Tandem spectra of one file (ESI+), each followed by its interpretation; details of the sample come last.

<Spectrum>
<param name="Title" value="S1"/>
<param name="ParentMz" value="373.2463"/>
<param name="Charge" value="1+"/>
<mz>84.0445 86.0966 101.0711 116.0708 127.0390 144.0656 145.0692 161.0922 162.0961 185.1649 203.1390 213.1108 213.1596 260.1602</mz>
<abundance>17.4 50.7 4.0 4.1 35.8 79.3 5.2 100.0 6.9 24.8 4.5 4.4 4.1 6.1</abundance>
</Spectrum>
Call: Fragment formulas: 185.1649 C10H21N2O+, 161.0922 C6H13N2O3+, 144.0656 C6H10NO3+, 127.0390 C6H7O3+, 86.0966 C5H12N+, 84.0445 C4H6NO+. Likely formula C17H32N4O5 ([M+H]+, ion C17H33N4O5+). (p = 0.97). Retention 92 s.

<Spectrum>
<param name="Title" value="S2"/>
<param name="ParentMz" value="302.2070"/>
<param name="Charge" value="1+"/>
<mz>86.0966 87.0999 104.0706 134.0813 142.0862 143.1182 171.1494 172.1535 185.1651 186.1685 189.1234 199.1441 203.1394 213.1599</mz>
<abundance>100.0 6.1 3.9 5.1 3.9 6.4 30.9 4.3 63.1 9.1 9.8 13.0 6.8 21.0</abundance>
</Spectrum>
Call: Likely formula C14H27N3O4 ([M+H]+, ion C14H28N3O4+). Likely class: Polypeptides. (p = 0.95). Retention 86 s.

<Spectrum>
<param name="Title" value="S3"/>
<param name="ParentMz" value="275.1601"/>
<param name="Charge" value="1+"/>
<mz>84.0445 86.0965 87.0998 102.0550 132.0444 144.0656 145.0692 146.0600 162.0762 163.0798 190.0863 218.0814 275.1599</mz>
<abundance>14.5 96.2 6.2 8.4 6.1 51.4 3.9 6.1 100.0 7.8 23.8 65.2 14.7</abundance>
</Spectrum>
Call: Likely formula C12H22N2O5 ([M+H]+, ion C12H23N2O5+). Likely class: Carboxylic acids and derivatives. (p = 0.99). Retention 86 s.

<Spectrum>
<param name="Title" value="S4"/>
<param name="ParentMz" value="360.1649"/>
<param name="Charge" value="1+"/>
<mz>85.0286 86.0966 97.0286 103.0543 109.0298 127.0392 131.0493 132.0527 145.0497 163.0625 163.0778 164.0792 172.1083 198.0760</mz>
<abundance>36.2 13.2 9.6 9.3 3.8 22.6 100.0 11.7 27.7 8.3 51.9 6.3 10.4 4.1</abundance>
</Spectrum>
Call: [M+NH4]+ of C16H22O8: coniferin, COc1cc(C=CCO)ccc1OC1OC(CO)C(O)C(O)C1O, or an isomer much like it. (p = 0.96). Retention 93 s.
Possible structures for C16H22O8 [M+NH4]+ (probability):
coniferin, COc1cc(C=CCO)ccc1OC1OC(CO)C(O)C(O)C1O (0.17)
other (0.83)

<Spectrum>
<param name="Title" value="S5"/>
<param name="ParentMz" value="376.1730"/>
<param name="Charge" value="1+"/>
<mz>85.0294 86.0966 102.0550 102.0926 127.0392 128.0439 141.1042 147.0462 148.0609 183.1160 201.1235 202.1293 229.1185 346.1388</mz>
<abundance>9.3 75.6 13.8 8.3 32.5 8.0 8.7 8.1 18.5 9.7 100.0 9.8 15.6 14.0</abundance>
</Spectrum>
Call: Assigned ions: 229.1185 C10H17N2O4+, 201.1235 C9H17N2O3+, 148.0609 C5H10NO4+, 127.0392 C6H7O3+, 102.0550 C4H8NO2+, 86.0966 C5H12N+. Likely formula C15H25N3O8 ([M+H]+, ion C15H26N3O8+). (p = 0.92). Retention 92 s.

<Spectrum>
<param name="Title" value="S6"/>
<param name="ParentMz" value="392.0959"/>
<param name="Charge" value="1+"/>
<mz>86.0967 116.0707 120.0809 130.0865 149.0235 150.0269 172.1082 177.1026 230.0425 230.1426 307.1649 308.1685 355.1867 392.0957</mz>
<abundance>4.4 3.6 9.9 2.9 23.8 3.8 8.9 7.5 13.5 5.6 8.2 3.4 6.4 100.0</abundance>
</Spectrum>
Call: Likely formula C16H19NO9 ([M+Na]+, ion C16H19NNaO9+). This ion alone may not settle the call. (p = 0.91). Retention 88 s.

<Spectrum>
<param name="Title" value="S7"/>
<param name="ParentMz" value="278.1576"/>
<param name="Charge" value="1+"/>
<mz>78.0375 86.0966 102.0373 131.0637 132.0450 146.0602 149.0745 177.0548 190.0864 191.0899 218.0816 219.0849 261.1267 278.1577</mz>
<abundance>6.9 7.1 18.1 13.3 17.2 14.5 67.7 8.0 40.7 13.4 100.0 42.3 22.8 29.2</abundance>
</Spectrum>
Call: No annotation. Retention 88 s.

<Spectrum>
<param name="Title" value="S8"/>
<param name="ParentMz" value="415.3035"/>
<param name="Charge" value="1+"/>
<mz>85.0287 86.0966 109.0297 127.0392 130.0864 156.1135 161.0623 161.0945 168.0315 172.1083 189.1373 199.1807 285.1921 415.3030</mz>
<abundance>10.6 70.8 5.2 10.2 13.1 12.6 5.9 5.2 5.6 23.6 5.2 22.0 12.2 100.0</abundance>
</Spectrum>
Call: Main product ions: 172.1083 C7H14N3O2+, 86.0966 C5H12N+. Likely formula C19H38N6O4 ([M+H]+, ion C19H39N6O4+). Likely class: Polypeptides. (p = 0.98). Retention 93 s.

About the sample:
Species: Zea mays with Bacillus subtilis
Mass spectrometer: Q-Exactive
Preparation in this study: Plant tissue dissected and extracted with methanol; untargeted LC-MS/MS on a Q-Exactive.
Extract: methanol
Treatment: Bacillus subtilis inoculation
Material: corn plant tissue
Study: Corn-Bacillus Interaction V
MassIVE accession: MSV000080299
